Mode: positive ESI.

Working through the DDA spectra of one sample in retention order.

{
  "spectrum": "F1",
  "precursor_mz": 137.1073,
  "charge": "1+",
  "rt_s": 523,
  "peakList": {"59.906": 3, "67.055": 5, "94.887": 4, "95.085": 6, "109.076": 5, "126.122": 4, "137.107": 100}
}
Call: Ion C8H13N2+, likely [M+H]+ of C8H12N2; structure open. Confidence 0.99.
Candidates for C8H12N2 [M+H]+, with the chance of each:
- 2-ethyl-3,5-dimethylpyrazine, CCc1ncc(C)nc1C: 0.29
- 1,5-dimethyl-3-azabicyclo[3.1.0]hexane-3-carbonitrile, CC12CN(C#N)CC1(C)C2: 0.07
- 8-azabicyclo[3.2.1]octane-8-carbonitrile, N#CN1C2CCCC1CC2: 0.05
- none of these: 0.59
Annotated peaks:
- m/z 67.055 C5H7+ (loss of C3H6N2)
- m/z 95.085 C7H11+ (loss of CH2N2)
- m/z 109.076 C6H9N2+ (loss of C2H4)
- m/z 137.107 C8H13N2+ precursor

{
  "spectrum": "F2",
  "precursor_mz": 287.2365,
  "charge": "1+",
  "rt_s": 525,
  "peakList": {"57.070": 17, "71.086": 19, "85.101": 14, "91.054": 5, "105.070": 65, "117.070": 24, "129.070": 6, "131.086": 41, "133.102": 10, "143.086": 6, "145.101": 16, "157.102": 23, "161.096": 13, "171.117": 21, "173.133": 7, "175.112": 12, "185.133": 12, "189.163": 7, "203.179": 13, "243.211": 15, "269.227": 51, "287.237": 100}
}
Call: The ion is C20H31O+. Confidence 1.00.
Annotated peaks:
- m/z 57.070 C4H9+
- m/z 71.086 C5H11+
- m/z 85.101 C6H13+
- m/z 91.054 C7H7+ (loss of C13H24O)
- m/z 105.070 C8H9+ (loss of C12H22O)
- m/z 117.070 C9H9+ (loss of C11H22O)
- m/z 129.070 C10H9+ (loss of C10H22O)
- m/z 131.086 C10H11+ (loss of C10H20O)
- m/z 133.102 C10H13+ (loss of C10H18O)
- m/z 143.086 C11H11+ (loss of C9H20O)
- m/z 145.101 C11H13+ (loss of C9H18O)
- m/z 157.102 C12H13+ (loss of C8H18O)
- m/z 161.096 C11H13O+ (loss of C9H18)
- m/z 171.117 C13H15+ (loss of C7H16O)
- m/z 173.133 C13H17+ (loss of C7H14O)
- m/z 175.112 C12H15O+ (loss of C8H16)
- m/z 185.133 C14H17+ (loss of C6H14O)
- m/z 189.163 C14H21+ (loss of C6H10O)
- m/z 203.179 C15H23+ (loss of C5H8O)
- m/z 243.211 C18H27+ (loss of C2H4O)
- m/z 269.227 C20H29+ (loss of H2O)
- m/z 287.237 C20H31O+ precursor

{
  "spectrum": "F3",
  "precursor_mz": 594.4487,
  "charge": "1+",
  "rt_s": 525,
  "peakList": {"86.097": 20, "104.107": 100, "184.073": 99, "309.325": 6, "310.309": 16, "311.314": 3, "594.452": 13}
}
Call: LPC 23:0, C31H64NO7P, [M+H]+; lysophosphatidylcholine by its class-specific fragments.
Annotated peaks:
- m/z 86.097 C5H12N+
- m/z 104.107 C5H14NO+
- m/z 184.073 C5H15NO4P+
- m/z 310.309 C20H40NO+
- m/z 594.452 C31H65NO7P+ precursor

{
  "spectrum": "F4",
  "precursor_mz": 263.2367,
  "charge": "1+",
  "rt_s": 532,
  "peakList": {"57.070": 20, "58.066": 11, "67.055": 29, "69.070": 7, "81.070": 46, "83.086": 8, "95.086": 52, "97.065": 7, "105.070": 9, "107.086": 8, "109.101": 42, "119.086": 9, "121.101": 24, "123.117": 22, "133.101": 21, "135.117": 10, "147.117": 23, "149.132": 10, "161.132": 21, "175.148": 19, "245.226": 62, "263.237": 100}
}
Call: The ion is C18H31O+. Confidence 1.00.
Annotated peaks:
- m/z 57.070 C4H9+
- m/z 67.055 C5H7+ (loss of C13H24O)
- m/z 69.070 C5H9+ (loss of C13H22O)
- m/z 81.070 C6H9+ (loss of C12H22O)
- m/z 83.086 C6H11+ (loss of C12H20O)
- m/z 95.086 C7H11+ (loss of C11H20O)
- m/z 97.065 C6H9O+ (loss of C12H22)
- m/z 105.070 C8H9+ (loss of C10H22O)
- m/z 107.086 C8H11+ (loss of C10H20O)
- m/z 109.101 C8H13+ (loss of C10H18O)
- m/z 119.086 C9H11+ (loss of C9H20O)
- m/z 121.101 C9H13+ (loss of C9H18O)
- m/z 123.117 C9H15+ (loss of C9H16O)
- m/z 133.101 C10H13+ (loss of C8H18O)
- m/z 135.117 C10H15+ (loss of C8H16O)
- m/z 147.117 C11H15+ (loss of C7H16O)
- m/z 149.132 C11H17+ (loss of C7H14O)
- m/z 161.132 C12H17+ (loss of C6H14O)
- m/z 175.148 C13H19+ (loss of C5H12O)
- m/z 245.226 C18H29+ (loss of H2O)
- m/z 263.237 C18H31O+ precursor

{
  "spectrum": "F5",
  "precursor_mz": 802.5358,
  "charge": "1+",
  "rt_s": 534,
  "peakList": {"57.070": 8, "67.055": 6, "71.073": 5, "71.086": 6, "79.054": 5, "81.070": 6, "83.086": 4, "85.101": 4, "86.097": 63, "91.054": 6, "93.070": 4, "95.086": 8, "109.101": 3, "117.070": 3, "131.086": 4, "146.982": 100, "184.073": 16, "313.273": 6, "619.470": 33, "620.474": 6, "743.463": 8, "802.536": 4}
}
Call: The ion is C44H78NNaO8P+. Likely class: Glycerophospholipids. Confidence 0.97.
Annotated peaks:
- m/z 57.070 C4H9+
- m/z 67.055 C5H7+
- m/z 71.086 C5H11+
- m/z 79.054 C6H7+
- m/z 81.070 C6H9+
- m/z 85.101 C6H13+
- m/z 86.097 C5H12N+
- m/z 91.054 C7H7+
- m/z 93.070 C7H9+
- m/z 95.086 C7H11+
- m/z 146.982 C2H5NaO4P+
- m/z 313.273 C19H37O3+
- m/z 743.463 C41H69NaO8P+ (loss of C3H9N)
- m/z 802.536 C44H78NNaO8P+ precursor

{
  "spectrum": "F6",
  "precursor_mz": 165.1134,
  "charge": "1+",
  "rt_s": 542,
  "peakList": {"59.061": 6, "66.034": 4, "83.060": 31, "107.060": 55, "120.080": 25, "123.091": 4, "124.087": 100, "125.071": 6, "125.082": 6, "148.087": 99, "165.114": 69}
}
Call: The ion is C8H13N4+. Confidence 1.00.
Annotated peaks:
- m/z 59.061 C2H7N2+ (loss of C6H6N2)
- m/z 83.060 C4H7N2+ (loss of C4H6N2)
- m/z 107.060 C6H7N2+ (loss of C2H6N2)
- m/z 123.091 C7H11N2+ (loss of CH2N2)
- m/z 124.087 C6H10N3+ (loss of C2H3N)
- m/z 125.082 C5H9N4+ (loss of C3H4)
- m/z 148.087 C8H10N3+ (loss of NH3)
- m/z 165.114 C8H13N4+ precursor

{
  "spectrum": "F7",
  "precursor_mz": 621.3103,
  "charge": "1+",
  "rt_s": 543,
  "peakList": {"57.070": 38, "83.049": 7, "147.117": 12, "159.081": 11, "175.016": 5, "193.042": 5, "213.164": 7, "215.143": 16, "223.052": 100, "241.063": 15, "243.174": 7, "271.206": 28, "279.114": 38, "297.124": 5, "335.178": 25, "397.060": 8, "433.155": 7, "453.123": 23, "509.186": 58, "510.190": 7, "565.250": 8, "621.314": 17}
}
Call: The ion is C33H51O7P2+. Confidence 0.95.
Annotated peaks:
- m/z 57.070 C4H9+
- m/z 83.049 C5H7O+
- m/z 147.117 C11H15+
- m/z 159.081 C11H11O+
- m/z 175.016 C6H8O4P+
- m/z 213.164 C16H21+
- m/z 215.143 C15H19O+
- m/z 223.052 C11H12O3P+
- m/z 241.063 C11H14O4P+
- m/z 243.174 C17H23O+
- m/z 271.206 C19H27O+
- m/z 279.114 C15H20O3P+
- m/z 297.124 C15H22O4P+
- m/z 335.178 C19H28O3P+
- m/z 397.060 C17H19O7P2+
- m/z 433.155 C19H31O7P2+ (loss of C14H20)
- m/z 453.123 C21H27O7P2+ (loss of C12H24)
- m/z 509.186 C25H35O7P2+ (loss of C8H16)
- m/z 565.250 C29H43O7P2+ (loss of C4H8)
- m/z 621.314 C33H51O7P2+ precursor

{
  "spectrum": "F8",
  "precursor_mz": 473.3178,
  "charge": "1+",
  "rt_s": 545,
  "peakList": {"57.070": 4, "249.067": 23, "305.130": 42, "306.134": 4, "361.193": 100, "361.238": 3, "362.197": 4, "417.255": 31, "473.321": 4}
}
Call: Ion C29H46O3P+, likely [M+H]+ of C29H45O3P; structure open. Likely class: Benzene and substituted derivatives. Confidence 0.93.
Candidates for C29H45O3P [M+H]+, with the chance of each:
- CC(C)(C)c1ccc(OP(C)(=O)Oc2ccc(C(C)(C)C)cc2C(C)(C)C)c(C(C)(C)C)c1: 0.25
- bis(2,4-ditert-butylphenyl) methyl phosphite, COP(Oc1ccc(C(C)(C)C)cc1C(C)(C)C)Oc1ccc(C(C)(C)C)cc1C(C)(C)C: 0.14
- Cc1cc(C(C)(C)C)c(OP(O)Oc2ccc(C(C)(C)C)cc2C(C)(C)C)c(C(C)(C)C)c1: 0.11
- none of these: 0.50
Annotated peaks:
- m/z 249.067 C13H14O3P+
- m/z 305.130 C17H22O3P+ (loss of C12H24)
- m/z 361.193 C21H30O3P+ (loss of C8H16)
- m/z 417.255 C25H38O3P+ (loss of C4H8)
- m/z 473.321 C29H46O3P+ precursor

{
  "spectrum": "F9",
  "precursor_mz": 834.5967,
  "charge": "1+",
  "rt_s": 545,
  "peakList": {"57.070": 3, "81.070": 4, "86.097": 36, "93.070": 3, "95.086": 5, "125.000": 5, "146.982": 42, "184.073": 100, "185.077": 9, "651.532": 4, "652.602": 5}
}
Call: Lipid PC 40:6 (C48H84NO8P, [M+H]+); chains and positions are not fixed. Confidence 0.96.
Annotated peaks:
- m/z 81.070 C6H9+
- m/z 86.097 C5H12N+
- m/z 95.086 C7H11+
- m/z 125.000 C2H6O4P+
- m/z 184.073 C5H15NO4P+
- m/z 652.602 C44H78NO2+ (loss of C4H7O6P)

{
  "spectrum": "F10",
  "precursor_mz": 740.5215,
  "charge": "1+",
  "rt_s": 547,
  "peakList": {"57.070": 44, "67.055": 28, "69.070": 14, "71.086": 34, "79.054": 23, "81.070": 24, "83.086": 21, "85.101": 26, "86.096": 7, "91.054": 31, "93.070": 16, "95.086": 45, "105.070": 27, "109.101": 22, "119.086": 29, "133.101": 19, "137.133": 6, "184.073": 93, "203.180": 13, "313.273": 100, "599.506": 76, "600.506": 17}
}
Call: The ion is C41H75NO8P+. Confidence 1.00.
Annotated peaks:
- m/z 57.070 C4H9+
- m/z 67.055 C5H7+
- m/z 69.070 C5H9+
- m/z 71.086 C5H11+
- m/z 79.054 C6H7+
- m/z 81.070 C6H9+
- m/z 83.086 C6H11+
- m/z 85.101 C6H13+
- m/z 86.096 C5H12N+
- m/z 91.054 C7H7+
- m/z 93.070 C7H9+
- m/z 95.086 C7H11+
- m/z 105.070 C8H9+
- m/z 109.101 C8H13+
- m/z 119.086 C9H11+
- m/z 133.101 C10H13+
- m/z 137.133 C10H17+
- m/z 184.073 C5H15NO4P+
- m/z 203.180 C15H23+
- m/z 313.273 C19H37O3+
- m/z 599.506 C39H67O4+ (loss of C2H8NO4P)

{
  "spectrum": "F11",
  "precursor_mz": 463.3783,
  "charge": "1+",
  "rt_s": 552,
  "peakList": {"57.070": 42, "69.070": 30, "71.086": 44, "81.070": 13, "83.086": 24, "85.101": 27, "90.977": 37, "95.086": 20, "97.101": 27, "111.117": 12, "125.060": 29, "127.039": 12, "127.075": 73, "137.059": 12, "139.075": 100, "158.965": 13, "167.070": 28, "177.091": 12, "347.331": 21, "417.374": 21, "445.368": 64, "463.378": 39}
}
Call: The ion is C29H51O4+. Confidence 0.98.
Annotated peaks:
- m/z 57.070 C4H9+
- m/z 69.070 C5H9+
- m/z 71.086 C5H11+
- m/z 81.070 C6H9+
- m/z 83.086 C6H11+
- m/z 85.101 C6H13+
- m/z 95.086 C7H11+
- m/z 97.101 C7H13+
- m/z 111.117 C8H15+
- m/z 125.060 C7H9O2+
- m/z 127.039 C6H7O3+
- m/z 127.075 C7H11O2+
- m/z 137.059 C8H9O2+
- m/z 139.075 C8H11O2+
- m/z 167.070 C9H11O3+
- m/z 177.091 C11H13O2+
- m/z 347.331 C24H43O+ (loss of C5H8O3)
- m/z 417.374 C28H49O2+ (loss of CH2O2)
- m/z 445.368 C29H49O3+ (loss of H2O)
- m/z 463.378 C29H51O4+ precursor

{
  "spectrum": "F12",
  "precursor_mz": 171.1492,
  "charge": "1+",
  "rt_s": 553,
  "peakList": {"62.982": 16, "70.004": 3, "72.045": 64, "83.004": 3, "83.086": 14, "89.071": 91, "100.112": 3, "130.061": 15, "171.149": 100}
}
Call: Ion C9H19N2O+, likely [M+H]+ of C9H18N2O; structure open. Confidence 0.94.
Annotated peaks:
- m/z 72.045 C3H6NO+ (loss of C6H13N)
- m/z 83.086 C6H11+ (loss of C3H8N2O)
- m/z 89.071 C3H9N2O+ (loss of C6H10)
- m/z 171.149 C9H19N2O+ precursor

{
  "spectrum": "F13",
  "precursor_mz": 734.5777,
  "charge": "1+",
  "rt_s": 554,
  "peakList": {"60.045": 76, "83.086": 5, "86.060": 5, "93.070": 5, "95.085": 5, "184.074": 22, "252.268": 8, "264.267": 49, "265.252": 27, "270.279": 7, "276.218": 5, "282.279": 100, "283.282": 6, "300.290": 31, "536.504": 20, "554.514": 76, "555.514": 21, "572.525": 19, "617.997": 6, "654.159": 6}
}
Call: Ion C40H80NO10+, likely [M+H]+ of C40H79NO10; structure open. Confidence 0.99.
Annotated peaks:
- m/z 60.045 C2H6NO+
- m/z 83.086 C6H11+
- m/z 86.060 C4H8NO+
- m/z 93.070 C7H9+
- m/z 95.085 C7H11+
- m/z 184.074 C9H12O4+•
- m/z 252.268 C17H34N+
- m/z 265.252 C18H33O+
- m/z 270.279 C17H36NO+
- m/z 276.218 C14H30NO4+
- m/z 282.279 C18H36NO+
- m/z 300.290 C18H38NO2+
- m/z 536.504 C34H66NO3+ (loss of C6H14O7)
- m/z 554.514 C34H68NO4+ (loss of C6H12O6)
- m/z 555.514 C38H67O2+ (loss of C2H13NO8)
- m/z 572.525 C34H70NO5+ (loss of C6H10O5)

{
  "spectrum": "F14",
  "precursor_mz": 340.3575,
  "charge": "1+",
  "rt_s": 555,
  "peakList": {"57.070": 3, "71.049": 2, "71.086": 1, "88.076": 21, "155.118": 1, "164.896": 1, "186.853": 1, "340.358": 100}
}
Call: Ion C22H46NO+, likely [M+H]+ of C22H45NO; structure open. Confidence 0.99.
Candidates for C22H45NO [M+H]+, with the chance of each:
- N-octadecylbutanamide, CCCCCCCCCCCCCCCCCCNC(=O)CCC: 0.47
- 2-methyl-N-octadecylpropanamide, CCCCCCCCCCCCCCCCCCNC(=O)C(C)C: 0.04
- none of these: 0.49
Annotated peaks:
- m/z 57.070 C4H9+
- m/z 71.049 C4H7O+
- m/z 71.086 C5H11+
- m/z 88.076 C4H10NO+
- m/z 340.358 C22H46NO+ precursor

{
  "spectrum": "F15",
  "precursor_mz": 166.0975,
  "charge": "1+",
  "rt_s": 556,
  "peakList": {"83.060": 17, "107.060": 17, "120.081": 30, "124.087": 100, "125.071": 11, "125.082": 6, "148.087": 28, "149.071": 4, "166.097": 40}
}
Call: Ion C8H12N3O+, likely [M+H]+ of C8H11N3O; structure open. Confidence 0.96.
Annotated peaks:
- m/z 83.060 C4H7N2+ (loss of C4H5NO)
- m/z 107.060 C6H7N2+ (loss of C2H5NO)
- m/z 124.087 C6H10N3+ (loss of C2H2O)
- m/z 125.071 C6H9N2O+ (loss of C2H3N)
- m/z 148.087 C8H10N3+ (loss of H2O)
- m/z 149.071 C8H9N2O+ (loss of NH3)
- m/z 166.097 C8H12N3O+ precursor

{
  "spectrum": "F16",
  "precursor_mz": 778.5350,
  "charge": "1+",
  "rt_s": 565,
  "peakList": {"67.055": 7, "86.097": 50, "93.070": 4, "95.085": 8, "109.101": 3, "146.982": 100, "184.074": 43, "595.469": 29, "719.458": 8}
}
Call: Ion C42H78NNaO8P+, likely [M+Na]+ of C42H78NO8P; structure open. Confidence 0.96.
Annotated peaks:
- m/z 67.055 C5H7+
- m/z 86.097 C5H12N+
- m/z 95.085 C7H11+
- m/z 146.982 C2H5NaO4P+
